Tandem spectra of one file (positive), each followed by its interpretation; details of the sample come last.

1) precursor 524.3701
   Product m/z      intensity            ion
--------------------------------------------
       86.0978             42
      104.1065            134     C5H14NO+
      123.1179             26
      125.0000             51     C2H6O4P+
      127.1485             38
      136.9298             27
      167.9783             39
      184.0732           1000
      185.0770             51
      301.1405             32
      307.2204             32
      341.3026            162    C21H41O3+
      341.3432             24
      342.3046             32
      354.3025             27
      400.7837             23
      465.2345             50
      506.3549             60
      507.3628             37
      516.3285             23
      522.6006             55
      524.3709             99 C26H55NO7P+ (precursor)
Call: Level 3: LPC 18:0 | C26H54NO7P | [M+H]+. The spectrum gives chain length, not branching or attachment site. RT = 7.3 min

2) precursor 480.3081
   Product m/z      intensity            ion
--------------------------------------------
       57.9180             82
       79.0525             97
       82.0766             88
       97.0669            105
      109.0959             85
      121.1006            136       C9H13+
      125.0934            126
      135.1156            178      C10H15+
      151.1490            101      C11H19+
      151.9884            102
      175.0071             87
      184.0719             89
      265.1833             85
      308.2958            162    C20H38NO+
      309.2973            131
      327.0774            107
      337.2719             82    C21H37O3+
      339.2894           1000    C21H39O3+
      340.2935            226
      443.2178             95
      462.2966            101  C23H45NO6P+
      478.3247            290
Call: The ion is C23H47NO7P+. Likely class: Glycerophospholipids. (p = 0.98). RT = 6.7 min

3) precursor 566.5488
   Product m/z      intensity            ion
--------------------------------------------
       97.0883             29
      123.1193             35
      124.0873             55
      135.1190             31
      236.2455             40
      252.2667            137     C17H34N+
      264.2693           1000     C18H34N+
      265.2697            266
      266.2788             41
      268.3028             41
      282.2783            205    C18H36NO+
      282.3114             96
      283.2819             48
      284.2971             53
      292.2988             31
      311.2945             84    C20H39O2+
      443.4724             31
      452.4821             63    C30H62NO+
      510.5730             32
      530.5240             38
      548.5499             44
      564.5989             74
Call: Head-group and chain ions give ceramide: Cer 18:1;O2/18:0, C36H71NO3, [M+H]+. RT = 11.9 min

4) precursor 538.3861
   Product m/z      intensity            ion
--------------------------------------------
      110.0700             48
      123.1184             49
      227.1441             53     C16H19O+
      252.2668             80     C17H34N+
      264.2680            316     C18H34N+
      265.2719             60
      282.2809            133
      282.3126             48
      283.2773             62
      284.2917             71
      341.3427             54    C22H45O2+
      366.3708             63    C24H48NO+
      367.3719             65
      367.3976             47
      397.3690            636    C25H49O3+
      397.4439             63
      398.3675            169
      399.3673             52
      520.4977             83
      535.3152             60
      536.2969             44
      536.5750           1000
Call: Level 3: LPE 22:0 | C27H56NO7P | [M+H]+. Branching and the place of the chain on the backbone are not determined. RT = 8.8 min

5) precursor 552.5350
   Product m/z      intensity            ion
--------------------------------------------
      109.1001             93       C8H13+
      123.1134             57
      226.2540             49     C15H32N+
      250.2647             68
      252.2678            174     C17H34N+
      256.2651             68
      264.2692           1000     C18H34N+
      265.2730            278
      268.2952             48
      271.3230             52
      278.2834            129     C19H36N+
      279.2871             53
      282.2781            190    C18H36NO+
      282.3207             67
      283.2798             99
      297.2266             56
      311.2946             69    C20H39O2+
      508.5349             87
      516.5104             47    C35H66NO+
      534.5391             46
      550.4131             46
      550.6288            456
Call: Lipid: Cer 18:1;O2/17:0 (C35H69NO3, [M+H]+). RT = 10.5 min

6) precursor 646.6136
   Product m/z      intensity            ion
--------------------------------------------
       82.0657            104       C5H8N+
      124.0852            102
      132.1023             82    C6H14NO2+
      138.1023            139
      141.1015            101
      191.0608             81
      251.2576             84
      252.2666            237     C17H34N+
      262.2539            256     C18H32N+
      264.2694           1000     C18H34N+
      265.2718            302
      282.2770            109    C18H36NO+
      284.3001             87
      295.2631             85    C19H35O2+
      599.5945             84
      613.6224             87
      628.6115            135
      644.5414            107
      644.5573             87
      644.5779            142
      644.6705             92
      646.6163             89 C42H80NO3+ (precursor)
Call: Fragments are those of a ceramide. Mass fits Cer 18:1;O2/24:2, C42H79NO3, as [M+H]+. Double-bond positions are not determined. RT = 13.0 min

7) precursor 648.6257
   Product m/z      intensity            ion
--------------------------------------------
      133.9870             81
      138.0883             69
      153.1177             79
      179.1812             76
      247.1589             77
      263.2582             79
      264.1096             74
      264.2686           1000     C18H34N+
      265.2724            195
      282.2810            317
      283.2804             97
      321.2010             69
      352.3565             70    C23H46NO+
      353.3796             80     C24H49O+
      355.2954             83
      368.2708             94
      369.3550             72
      506.5021             69
      528.5457             74
      602.4064             71
      645.5629            109
      646.6271            264
Call: [M+H]+ of Cer 18:1;O2/24:1, C42H81NO3 (rule-based lipid annotation). RT = 12.6 min

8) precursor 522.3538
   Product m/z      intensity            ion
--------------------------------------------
       86.0975             76
       87.1001             82
       98.9819             96
      106.0452            100
      147.1943             98
      177.1994             75
      184.0737           1000
      241.1376             75
      267.1131             78   C14H20O3P+
      276.3201             90
      287.2375             81     C20H31O+
      337.1992             75
      339.2884             75    C21H39O3+
      340.2881            116
      343.7278             76
      349.1666             74
      353.1859             79
      377.0935             86
      379.2505             89
      390.2847             93
      520.3488             83
      522.3577            163 C26H53NO7P+ (precursor)
Call: The ion is C26H53NO7P+. Likely class: Glycerophospholipids. (p = 0.92). RT = 6.7 min

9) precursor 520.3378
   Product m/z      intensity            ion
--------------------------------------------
      104.1063            414     C5H14NO+
      125.0014            114
      162.0501            110
      164.9323             99
      165.1264            105     C11H17O+
      171.0094            112
      184.0721           1000
      185.0754            197
      209.1566            122
      212.0847            109
      284.1159            109  C14H21O4P+•
      293.1664            109
      295.1847            109
      304.2662            109
      313.2741            109    C19H37O3+
      321.2331             99
      325.1748            107
      355.2468            124
      376.1941             99
      390.1546            112
      432.3957            101
      471.7556            124
Call: Level 3: LPC 18:2 | C26H50NO7P | [M+H]+. Double-bond position and branching are not determined. RT = 6.3 min

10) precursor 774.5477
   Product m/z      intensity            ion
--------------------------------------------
      109.0743             65
      111.0651            103
      111.0933            158
      177.1119             76
      184.0735           1000
      184.1070             66
      186.0740             75
      387.2838            109
      388.3076             61
      389.3056             62    C25H41O3+
      392.2877             64
      494.5732             86
      597.4990             60
      607.3884            182
      608.3965             64
      631.5523             91
      637.5822             77
      661.6895             65
      663.4536             87   C42H64O4P+
      664.4605             62
      731.5345            109   C44H76O6P+
      772.6671            112
Call: Formula only (level 4): ion C45H77NO7P+; adduct uncertain. RT = 11.1 min

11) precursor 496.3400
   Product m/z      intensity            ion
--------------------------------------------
       83.0864             25
       86.0960             85      C5H12N+
       87.1019             28
      104.1070            198     C5H14NO+
      105.1105             36
      124.0832             24
      124.9995             96     C2H6O4P+
      125.9613             26
      184.0734           1000
      184.1189             31
      185.0735            130
      186.0756             32
      186.1393             26
      245.0394             24
      258.1147             42
      301.1458             23
      313.2743             39
      419.2597             34
      453.1411             24
      478.3316             28
      494.5575             29
      496.3457             36
Call: lysophosphatidylcholine; LPC 16:0; C24H50NO7P; [M+H]+. RT = 6.6 min

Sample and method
Species named by the depositors: Pseudomonas aeruginosa group
Acquired on: maXis
Sample: setting: pH 8.5; health: cystic fibrosis; material: sputum culture in artificial CF medium
Dataset: WinCF pH Experiments
